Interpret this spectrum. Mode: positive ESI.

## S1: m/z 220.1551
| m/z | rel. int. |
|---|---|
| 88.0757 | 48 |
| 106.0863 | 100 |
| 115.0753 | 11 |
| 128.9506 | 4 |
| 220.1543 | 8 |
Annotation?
Ion formula C10H22NO4+; adduct and structure open. (p = 0.99). Eluted at 1.6 min.
Annotated peaks: m/z 88.0757 C4H10NO+ | m/z 106.0863 C4H12NO2+ | m/z 115.0753 C6H11O2+ | m/z 220.1543 precursor

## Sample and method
Organism: Eutypa lata
Acquired on: Q Exactive
Preparation in this study: Fungal culture extracts analysed by LC-MS on a Q Exactive.
Treatment: iron added
Extract: culture extract
Title: Fungal siderophores with iron-addition
